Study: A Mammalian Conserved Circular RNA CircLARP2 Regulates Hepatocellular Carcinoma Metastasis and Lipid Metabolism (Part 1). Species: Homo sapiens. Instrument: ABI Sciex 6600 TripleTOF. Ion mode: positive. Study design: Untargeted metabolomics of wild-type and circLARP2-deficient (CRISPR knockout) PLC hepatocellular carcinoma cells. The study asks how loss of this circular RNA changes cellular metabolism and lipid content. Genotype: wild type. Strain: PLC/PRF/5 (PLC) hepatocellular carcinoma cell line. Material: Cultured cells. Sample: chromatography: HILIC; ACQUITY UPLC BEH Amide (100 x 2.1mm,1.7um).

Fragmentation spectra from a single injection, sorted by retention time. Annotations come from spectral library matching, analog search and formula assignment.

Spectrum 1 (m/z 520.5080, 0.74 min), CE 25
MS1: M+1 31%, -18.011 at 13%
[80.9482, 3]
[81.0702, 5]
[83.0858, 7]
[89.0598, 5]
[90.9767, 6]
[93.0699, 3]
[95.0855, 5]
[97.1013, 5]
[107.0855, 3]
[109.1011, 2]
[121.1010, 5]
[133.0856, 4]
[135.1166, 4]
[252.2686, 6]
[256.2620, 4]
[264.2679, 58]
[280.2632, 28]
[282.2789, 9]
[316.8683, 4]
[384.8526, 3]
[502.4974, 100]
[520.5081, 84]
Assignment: Level 3: Cer 18:1;O2/16:0 | C34H67NO3 | [M+H-H2O]+.
Peaks:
- m/z 81.0702 C6H9+
- m/z 83.0858 C6H11+
- m/z 95.0855 C7H11+
- m/z 97.1013 C7H13+
- m/z 121.1010 C9H13+
- m/z 252.2686 C17H34N+
- m/z 264.2679 C18H34N+
- m/z 280.2632 C18H34NO+
- m/z 282.2789 C18H36NO+
- m/z 502.4974 C34H64NO+ loss of H2O
- m/z 520.5081 precursor

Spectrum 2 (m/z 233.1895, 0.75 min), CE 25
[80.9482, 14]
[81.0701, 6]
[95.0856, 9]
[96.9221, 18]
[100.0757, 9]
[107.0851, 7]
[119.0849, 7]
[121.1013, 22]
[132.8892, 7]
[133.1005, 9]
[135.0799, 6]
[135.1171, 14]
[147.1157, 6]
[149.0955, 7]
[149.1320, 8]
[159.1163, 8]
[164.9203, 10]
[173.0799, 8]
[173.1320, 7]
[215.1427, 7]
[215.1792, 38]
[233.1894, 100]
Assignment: Composition C16H25O+; not identified further. Confidence 1.00.
Peaks:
- m/z 81.0701 C6H9+ loss of C10H16O
- m/z 95.0856 C7H11+ loss of C9H14O
- m/z 107.0851 C8H11+ loss of C8H14O
- m/z 119.0849 C9H11+ loss of C7H14O
- m/z 121.1013 C9H13+ loss of C7H12O
- m/z 133.1005 C10H13+ loss of C6H12O
- m/z 135.0799 C9H11O+ loss of C7H14
- m/z 135.1171 C10H15+ loss of C6H10O
- m/z 149.0955 C10H13O+ loss of C6H12
- m/z 149.1320 C11H17+ loss of C5H8O
- m/z 159.1163 C12H15+ loss of C4H10O
- m/z 173.1320 C13H17+ loss of C3H8O
- m/z 215.1792 C16H23+ loss of H2O
- m/z 233.1894 precursor

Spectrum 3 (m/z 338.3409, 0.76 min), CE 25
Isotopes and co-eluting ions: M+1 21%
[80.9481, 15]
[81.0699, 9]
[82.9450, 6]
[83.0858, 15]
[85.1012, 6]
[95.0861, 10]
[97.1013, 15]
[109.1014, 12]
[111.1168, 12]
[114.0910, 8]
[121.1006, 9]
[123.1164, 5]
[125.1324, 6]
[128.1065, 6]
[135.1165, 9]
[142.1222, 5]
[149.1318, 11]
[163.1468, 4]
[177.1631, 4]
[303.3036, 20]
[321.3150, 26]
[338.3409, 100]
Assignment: Likely formula C22H43NO ([M+H]+, ion C22H44NO+). Likely class: Fatty Acyls. Confidence 0.96.
Peaks:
- m/z 81.0699 C6H9+
- m/z 83.0858 C6H11+
- m/z 85.1012 C6H13+
- m/z 95.0861 C7H11+
- m/z 97.1013 C7H13+
- m/z 109.1014 C8H13+
- m/z 111.1168 C8H15+
- m/z 114.0910 C6H12NO+
- m/z 121.1006 C9H13+
- m/z 123.1164 C9H15+
- m/z 125.1324 C9H17+
- m/z 128.1065 C7H14NO+
- m/z 135.1165 C10H15+
- m/z 142.1222 C8H16NO+ loss of C14H28
- m/z 149.1318 C11H17+ loss of C11H27NO
- m/z 177.1631 C13H21+ loss of C9H23NO
- m/z 321.3150 C22H41O+ loss of NH3
- m/z 338.3409 precursor

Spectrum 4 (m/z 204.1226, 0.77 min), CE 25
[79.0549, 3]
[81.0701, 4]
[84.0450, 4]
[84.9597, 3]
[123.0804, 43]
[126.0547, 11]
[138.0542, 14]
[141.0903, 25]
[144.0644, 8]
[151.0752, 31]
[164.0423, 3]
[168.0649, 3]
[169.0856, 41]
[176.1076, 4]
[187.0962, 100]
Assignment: Composition C9H18NO4+; not identified further. Confidence 1.00.
Peaks:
- m/z 81.0701 C6H9+ loss of C3H9NO4
- m/z 123.0804 C8H11O+ loss of CH7NO3
- m/z 141.0903 C8H13O2+ loss of CH5NO2
- m/z 151.0752 C9H11O2+ loss of 2 H2O + NH3
- m/z 169.0856 C9H13O3+ loss of H2O + NH3
- m/z 187.0962 C9H15O4+ loss of NH3

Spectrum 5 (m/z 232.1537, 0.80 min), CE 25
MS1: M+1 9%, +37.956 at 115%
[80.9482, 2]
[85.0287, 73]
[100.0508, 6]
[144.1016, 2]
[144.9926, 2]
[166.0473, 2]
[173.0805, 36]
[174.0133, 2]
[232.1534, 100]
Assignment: acylcarnitine; CAR 4:0; C11H21NO4; [M+H]+.
Peaks:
- m/z 85.0287 C4H5O2+ loss of C7H17NO2
- m/z 173.0805 C8H13O4+ loss of C3H9N
- m/z 232.1534 precursor

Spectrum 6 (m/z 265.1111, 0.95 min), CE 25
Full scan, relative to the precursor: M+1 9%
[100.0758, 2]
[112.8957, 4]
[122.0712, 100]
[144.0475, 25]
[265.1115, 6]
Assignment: Composition C12H17N4OS+; not identified further. Likely class: Diazines. Confidence 1.00.
Peaks:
- m/z 122.0712 C6H8N3+ loss of C6H9NOS
- m/z 144.0475 C6H10NOS+ loss of C6H7N3
- m/z 265.1115 precursor

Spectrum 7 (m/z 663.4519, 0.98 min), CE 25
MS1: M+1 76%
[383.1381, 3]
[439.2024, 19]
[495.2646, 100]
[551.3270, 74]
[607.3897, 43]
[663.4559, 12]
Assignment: Level 2: Tris(2,4-di-tert-butylphenyl)phosphate | C42H63O4P | [M+H]+ | CC(C)(C)c1ccc(OP(=O)(Oc2ccc(C(C)(C)C)cc2C(C)(C)C)Oc2ccc(C(C)(C)C)cc2C(C)(C)C)c(C(C)(C)C)c1. (Organic acids and derivatives / Organic phosphoric acids and derivatives).
Peaks:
- m/z 439.2024 C26H32O4P+
- m/z 495.2646 C30H40O4P+ loss of C12H24
- m/z 551.3270 C34H48O4P+ loss of C8H16
- m/z 607.3897 C38H56O4P+ loss of C4H8
- m/z 663.4559 precursor

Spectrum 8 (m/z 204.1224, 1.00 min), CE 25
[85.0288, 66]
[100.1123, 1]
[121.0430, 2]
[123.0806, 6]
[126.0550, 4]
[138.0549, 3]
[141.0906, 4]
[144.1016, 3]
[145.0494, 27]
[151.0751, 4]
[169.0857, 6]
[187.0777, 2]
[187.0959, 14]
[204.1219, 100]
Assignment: Acetylcarnitine, CC(=O)OC(CC(=O)O)C[N+](C)(C)C; C9H18NO4, [M]+. No standard was run. Confidence 0.93.
Chance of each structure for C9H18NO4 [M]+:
- Acetylcarnitine, CC(=O)OC(CC(=O)O)C[N+](C)(C)C: 0.93
- none of these: 0.07
Peaks:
- m/z 85.0288 C4H5O2+ acylcarnitine marker
- m/z 123.0806 C8H11O+ loss of CH7NO3
- m/z 126.0550 C6H8NO2+ loss of C3H10O2
- m/z 141.0906 C8H13O2+ loss of CH5NO2
- m/z 144.1016 C7H14NO2+ loss of C2H4O2
- m/z 145.0494 C6H9O4+ (piece *CC(CC(=O)O)OC(C)=O)
- m/z 151.0751 C9H11O2+ loss of 2 H2O + NH3
- m/z 169.0857 C9H13O3+ loss of H2O + NH3
- m/z 187.0959 C9H15O4+ loss of NH3
- m/z 204.1219 precursor

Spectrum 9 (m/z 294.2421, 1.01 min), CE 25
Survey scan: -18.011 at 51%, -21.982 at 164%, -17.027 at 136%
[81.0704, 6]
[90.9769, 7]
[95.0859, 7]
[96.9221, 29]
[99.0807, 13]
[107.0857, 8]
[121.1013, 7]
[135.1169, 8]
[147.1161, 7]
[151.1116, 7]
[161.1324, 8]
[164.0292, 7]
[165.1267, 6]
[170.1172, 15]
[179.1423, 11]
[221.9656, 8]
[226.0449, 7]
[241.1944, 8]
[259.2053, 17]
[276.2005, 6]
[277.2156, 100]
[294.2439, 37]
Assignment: Composition C18H32NO2+; not identified further. Confidence 1.00.
Peaks:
- m/z 81.0704 C6H9+
- m/z 95.0859 C7H11+ loss of C11H21NO2
- m/z 99.0807 C6H11O+ loss of C12H21NO
- m/z 107.0857 C8H11+ loss of C10H21NO2
- m/z 121.1013 C9H13+ loss of C9H19NO2
- m/z 135.1169 C10H15+ loss of C8H17NO2
- m/z 147.1161 C11H15+ loss of C7H17NO2
- m/z 151.1116 C10H15O+ loss of C8H17NO
- m/z 161.1324 C12H17+ loss of C6H15NO2
- m/z 165.1267 C11H17O+ loss of C7H15NO
- m/z 170.1172 C9H16NO2+ loss of C9H16
- m/z 179.1423 C12H19O+ loss of C6H13NO
- m/z 241.1944 C18H25+ loss of 2 H2O + NH3
- m/z 259.2053 C18H27O+ loss of H2O + NH3
- m/z 277.2156 C18H29O2+ loss of NH3
- m/z 294.2439 precursor

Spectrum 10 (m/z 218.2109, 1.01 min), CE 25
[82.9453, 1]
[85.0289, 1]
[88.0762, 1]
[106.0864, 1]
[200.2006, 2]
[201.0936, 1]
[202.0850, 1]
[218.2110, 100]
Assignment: Composition C12H28NO2+; not identified further. Confidence 0.99.
Chance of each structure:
- Dodecanoic acid, CCCCCCCCCCCC(=O)O as [M+NH4]+: 0.30
- 2-[2-hydroxyethyl(octyl)amino]ethanol, CCCCCCCCN(CCO)CCO as [M+H]+: 0.05
- none of these: 0.65
Peaks:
- m/z 88.0762 C4H10NO+ loss of C8H18O
- m/z 106.0864 C4H12NO2+ loss of C8H16
- m/z 200.2006 C12H26NO+ loss of H2O
- m/z 218.2110 precursor

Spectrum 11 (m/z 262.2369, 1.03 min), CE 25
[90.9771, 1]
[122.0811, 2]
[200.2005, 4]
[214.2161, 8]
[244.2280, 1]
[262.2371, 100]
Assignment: Likely formula C14H31NO3 ([M+H]+, ion C14H32NO3+). Confidence 0.82.
Chance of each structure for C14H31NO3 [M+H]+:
- N,N-bis(2-hydroxyethyl)decan-1-amine oxide, CCCCCCCCCC[N+]([O-])(CCO)CCO: 0.49
- none of these: 0.51
Peaks:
- m/z 122.0811 C4H12NO3+ loss of C10H20
- m/z 200.2005 C12H26NO+ loss of C2H6O2
- m/z 214.2161 C13H28NO+ loss of CH4O2
- m/z 244.2280 C14H30NO2+ loss of H2O
- m/z 262.2371 precursor

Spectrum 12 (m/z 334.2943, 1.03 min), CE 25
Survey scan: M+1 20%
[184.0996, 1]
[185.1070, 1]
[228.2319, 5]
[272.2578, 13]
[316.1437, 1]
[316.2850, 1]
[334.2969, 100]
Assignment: Likely formula C18H39NO4 ([M+H]+, ion C18H40NO4+). Confidence 0.94.
Chance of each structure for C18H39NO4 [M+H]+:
- 2-[2-[decyl-[2-(2-hydroxyethoxy)ethyl]amino]ethoxy]ethanol, CCCCCCCCCCN(CCOCCO)CCOCCO: 0.45
- OCCCCCCCCCCCCN(CCO)CCOCCO (in silico): 0.05
- none of these: 0.50
Peaks:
- m/z 228.2319 C14H30NO+ loss of C4H10O3
- m/z 272.2578 C16H34NO2+ loss of C2H6O2
- m/z 316.2850 C18H38NO3+ loss of H2O
- m/z 334.2969 precursor

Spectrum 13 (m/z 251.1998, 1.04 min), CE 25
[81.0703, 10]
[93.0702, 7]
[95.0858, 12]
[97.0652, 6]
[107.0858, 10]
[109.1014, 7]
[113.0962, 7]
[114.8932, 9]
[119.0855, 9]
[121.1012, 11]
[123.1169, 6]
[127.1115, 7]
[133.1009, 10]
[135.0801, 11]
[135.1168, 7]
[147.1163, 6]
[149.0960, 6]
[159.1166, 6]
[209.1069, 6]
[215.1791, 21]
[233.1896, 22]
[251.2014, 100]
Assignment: Composition C16H27O2+; not identified further. Confidence 1.00.
Peaks:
- m/z 81.0703 C6H9+ loss of C10H18O2
- m/z 93.0702 C7H9+ loss of C9H18O2
- m/z 95.0858 C7H11+ loss of C9H16O2
- m/z 97.0652 C6H9O+ loss of C10H18O
- m/z 107.0858 C8H11+ loss of C8H16O2
- m/z 109.1014 C8H13+ loss of C8H14O2
- m/z 113.0962 C7H13O+ loss of C9H14O
- m/z 119.0855 C9H11+ loss of C7H16O2
- m/z 121.1012 C9H13+ loss of C7H14O2
- m/z 123.1169 C9H15+ loss of C7H12O2
- m/z 127.1115 C8H15O+ loss of C8H12O
- m/z 133.1009 C10H13+ loss of C6H14O2
- m/z 135.0801 C9H11O+ loss of C7H16O
- m/z 135.1168 C10H15+ loss of C6H12O2
- m/z 147.1163 C11H15+ loss of C5H12O2
- m/z 149.0960 C10H13O+ loss of C6H14O
- m/z 215.1791 C16H23+ loss of 2 H2O
- m/z 233.1896 C16H25O+ loss of H2O
- m/z 251.2014 precursor

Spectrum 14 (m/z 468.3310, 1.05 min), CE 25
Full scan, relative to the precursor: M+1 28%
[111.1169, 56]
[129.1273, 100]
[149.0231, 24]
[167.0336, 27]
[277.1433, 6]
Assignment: Likely formula C26H42O6 ([M+NH4]+, ion C26H46NO6+). Likely class: Benzene and substituted derivatives. Confidence 0.86.
Chance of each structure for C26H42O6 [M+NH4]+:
- O=C(OCCCCCCCCO)c1ccc(C(=O)OCCCCCCCCCCO)cc1 (in silico): 0.15
- O=C(OCCCCCCCCO)c1ccccc1C(=O)OCCCCCCCCCCO (in silico): 0.03
- none of these: 0.82
Peaks:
- m/z 111.1169 C8H15+
- m/z 129.1273 C8H17O+
- m/z 149.0231 C8H5O3+
- m/z 167.0336 C8H7O4+

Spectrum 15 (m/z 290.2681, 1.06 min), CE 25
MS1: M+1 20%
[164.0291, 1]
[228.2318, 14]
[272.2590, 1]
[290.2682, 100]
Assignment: Composition C16H36NO3+; not identified further. Confidence 0.93.
Peaks:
- m/z 228.2318 C14H30NO+ loss of C2H6O2
- m/z 272.2590 C16H34NO2+ loss of H2O
- m/z 290.2682 precursor

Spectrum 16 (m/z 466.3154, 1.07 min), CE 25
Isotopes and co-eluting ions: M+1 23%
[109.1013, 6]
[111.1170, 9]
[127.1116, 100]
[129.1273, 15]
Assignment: Composition C26H44NO6+; not identified further. Confidence 0.97.
Peaks:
- m/z 109.1013 C8H13+
- m/z 111.1170 C8H15+
- m/z 127.1116 C8H15O+
- m/z 129.1273 C8H17O+

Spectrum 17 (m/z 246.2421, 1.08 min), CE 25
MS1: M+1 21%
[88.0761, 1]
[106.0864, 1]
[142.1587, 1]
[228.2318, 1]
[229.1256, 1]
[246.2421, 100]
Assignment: Composition C14H32NO2+; not identified further. Confidence 1.00.
Chance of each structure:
- Myristic acid, CCCCCCCCCCCCCC(=O)O as [M+NH4]+: 0.27
- 2-[decyl(2-hydroxyethyl)amino]ethanol, CCCCCCCCCCN(CCO)CCO as [M+H]+: 0.23
- 10-methylundecyl acetate, CC(=O)OCCCCCCCCCC(C)C as [M+NH4]+: 0.03
- none of these: 0.47
Peaks:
- m/z 88.0761 C4H10NO+ loss of C10H22O
- m/z 106.0864 C4H12NO2+ loss of C10H20
- m/z 142.1587 C9H20N+ loss of C5H12O2
- m/z 228.2318 C14H30NO+ loss of H2O
- m/z 246.2421 precursor

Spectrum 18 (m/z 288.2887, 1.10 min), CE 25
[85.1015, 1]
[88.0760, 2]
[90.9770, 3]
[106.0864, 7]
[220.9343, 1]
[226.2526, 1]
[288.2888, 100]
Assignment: Composition C17H38NO2+; not identified further. Confidence 1.00.
Peaks:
- m/z 85.1015 C6H13+
- m/z 226.2526 C15H32N+ loss of C2H6O2
- m/z 288.2888 precursor

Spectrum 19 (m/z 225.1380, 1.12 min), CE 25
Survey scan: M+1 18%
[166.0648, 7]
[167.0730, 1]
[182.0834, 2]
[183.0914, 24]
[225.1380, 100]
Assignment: Likely formula C15H16N2 ([M+H]+, ion C15H17N2+). Confidence 0.99.
Peaks:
- m/z 166.0648 C12H8N+ loss of C3H9N
- m/z 183.0914 C12H11N2+ loss of C3H6
- m/z 225.1380 precursor

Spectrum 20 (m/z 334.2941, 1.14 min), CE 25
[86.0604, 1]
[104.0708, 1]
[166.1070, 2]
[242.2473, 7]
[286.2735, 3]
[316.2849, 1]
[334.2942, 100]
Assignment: Likely formula C18H39NO4 ([M+H]+, ion C18H40NO4+). Likely class: Organonitrogen compounds. Confidence 0.92.
Chance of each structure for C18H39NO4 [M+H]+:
- CCCCCCCCCCCC[N+]([O-])(CCO)CCOCCO (in silico): 0.12
- 3-[2,3-dihydroxypropyl(dodecyl)amino]propane-1,2-diol, CCCCCCCCCCCCN(CC(O)CO)CC(O)CO: 0.11
- none of these: 0.77
Peaks:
- m/z 86.0604 C4H8NO+
- m/z 104.0708 C4H10NO2+
- m/z 166.1070 C6H16NO4+ loss of C12H24
- m/z 242.2473 C15H32NO+ loss of C3H8O3
- m/z 286.2735 C17H36NO2+ loss of CH4O2
- m/z 316.2849 C18H38NO3+ loss of H2O
- m/z 334.2942 precursor

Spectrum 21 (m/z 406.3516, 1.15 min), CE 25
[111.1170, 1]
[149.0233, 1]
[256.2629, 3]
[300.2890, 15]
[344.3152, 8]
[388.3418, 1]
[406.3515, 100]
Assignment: Likely formula C22H47NO5 ([M+H]+, ion C22H48NO5+). Confidence 0.83.
Chance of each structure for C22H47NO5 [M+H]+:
- CCCCCCCCCCCCN(CCOCCO)CCOCCOCCO: 0.48
- none of these: 0.52
Peaks:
- m/z 256.2629 C16H34NO+ loss of C6H14O4
- m/z 300.2890 C18H38NO2+ loss of C4H10O3
- m/z 344.3152 C20H42NO3+ loss of C2H6O2
- m/z 406.3515 precursor

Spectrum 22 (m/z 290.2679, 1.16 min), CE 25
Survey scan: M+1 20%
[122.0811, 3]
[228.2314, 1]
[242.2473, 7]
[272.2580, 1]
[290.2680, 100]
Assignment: Composition C16H36NO3+; not identified further. Confidence 0.90.
Peaks:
- m/z 122.0811 C4H12NO3+ loss of C12H24
- m/z 228.2314 C14H30NO+ loss of C2H6O2
- m/z 242.2473 C15H32NO+ loss of CH4O2
- m/z 272.2580 C16H34NO2+ loss of H2O
- m/z 290.2680 precursor

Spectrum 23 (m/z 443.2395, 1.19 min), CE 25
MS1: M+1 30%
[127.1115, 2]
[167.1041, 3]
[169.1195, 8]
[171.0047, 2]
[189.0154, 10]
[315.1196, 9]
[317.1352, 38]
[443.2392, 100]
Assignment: Likely formula C24H36O6 ([M+Na]+, ion C24H36NaO6+). Confidence 0.99.
Peaks:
- m/z 127.1115 C8H15O+
- m/z 167.1041 C8H16NaO2+
- m/z 169.1195 C8H18NaO2+
- m/z 189.0154 C8H6NaO4+
- m/z 315.1196 C16H20NaO5+ loss of C8H16O
- m/z 317.1352 C16H22NaO5+ loss of C8H14O
- m/z 443.2392 precursor

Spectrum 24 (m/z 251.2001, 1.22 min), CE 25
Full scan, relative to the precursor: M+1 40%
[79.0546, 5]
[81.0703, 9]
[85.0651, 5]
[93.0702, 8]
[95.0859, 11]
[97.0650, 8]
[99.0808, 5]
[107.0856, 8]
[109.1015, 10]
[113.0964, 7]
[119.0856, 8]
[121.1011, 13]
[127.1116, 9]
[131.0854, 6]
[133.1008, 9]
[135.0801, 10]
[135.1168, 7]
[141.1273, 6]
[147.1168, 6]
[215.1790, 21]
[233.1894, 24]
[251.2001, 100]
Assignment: Composition C16H27O2+; not identified further. Confidence 1.00.
Peaks:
- m/z 79.0546 C6H7+ loss of C10H20O2
- m/z 81.0703 C6H9+ loss of C10H18O2
- m/z 85.0651 C5H9O+ loss of C11H18O
- m/z 93.0702 C7H9+ loss of C9H18O2
- m/z 95.0859 C7H11+ loss of C9H16O2
- m/z 97.0650 C6H9O+ loss of C10H18O
- m/z 99.0808 C6H11O+ loss of C10H16O
- m/z 107.0856 C8H11+ loss of C8H16O2
- m/z 109.1015 C8H13+ loss of C8H14O2
- m/z 113.0964 C7H13O+ loss of C9H14O
- m/z 119.0856 C9H11+ loss of C7H16O2
- m/z 121.1011 C9H13+ loss of C7H14O2
- m/z 127.1116 C8H15O+ loss of C8H12O
- m/z 131.0854 C10H11+ loss of C6H16O2
- m/z 133.1008 C10H13+ loss of C6H14O2
- m/z 135.0801 C9H11O+ loss of C7H16O
- m/z 135.1168 C10H15+ loss of C6H12O2
- m/z 141.1273 C9H17O+ loss of C7H10O
- m/z 147.1168 C11H15+ loss of C5H12O2
- m/z 215.1790 C16H23+ loss of 2 H2O
- m/z 233.1894 C16H25O+ loss of H2O
- m/z 251.2001 precursor

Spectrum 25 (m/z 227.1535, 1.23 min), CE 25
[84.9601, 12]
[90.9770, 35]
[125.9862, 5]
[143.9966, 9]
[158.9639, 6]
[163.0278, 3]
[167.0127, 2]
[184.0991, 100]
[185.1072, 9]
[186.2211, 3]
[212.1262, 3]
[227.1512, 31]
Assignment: N-Isopropyl-N-phenyl-p-phenylenediamine, CC(C)Nc1ccc(Nc2ccccc2)cc1; C15H18N2, [M+H]+. No standard was run. Likely class: Organonitrogen compounds. Confidence 0.96.
Chance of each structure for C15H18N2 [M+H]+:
- N-Isopropyl-N-phenyl-p-phenylenediamine, CC(C)Nc1ccc(Nc2ccccc2)cc1: 0.96
- none of these: 0.04
Peaks:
- m/z 184.0991 C12H12N2+•
- m/z 185.1072 C12H13N2+ loss of C3H6
